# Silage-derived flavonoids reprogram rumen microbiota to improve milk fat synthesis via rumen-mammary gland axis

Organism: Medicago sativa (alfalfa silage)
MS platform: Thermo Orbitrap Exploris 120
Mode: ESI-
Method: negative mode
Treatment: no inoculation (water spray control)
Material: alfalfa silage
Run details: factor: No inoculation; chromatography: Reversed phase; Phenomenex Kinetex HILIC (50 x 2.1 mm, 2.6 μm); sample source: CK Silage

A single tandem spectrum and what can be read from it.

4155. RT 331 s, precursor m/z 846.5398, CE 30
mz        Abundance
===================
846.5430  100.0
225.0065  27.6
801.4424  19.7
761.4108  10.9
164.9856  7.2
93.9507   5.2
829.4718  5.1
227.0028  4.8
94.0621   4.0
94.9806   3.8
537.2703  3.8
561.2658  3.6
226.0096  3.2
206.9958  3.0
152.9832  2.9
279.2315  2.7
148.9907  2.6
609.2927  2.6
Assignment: Unassigned.
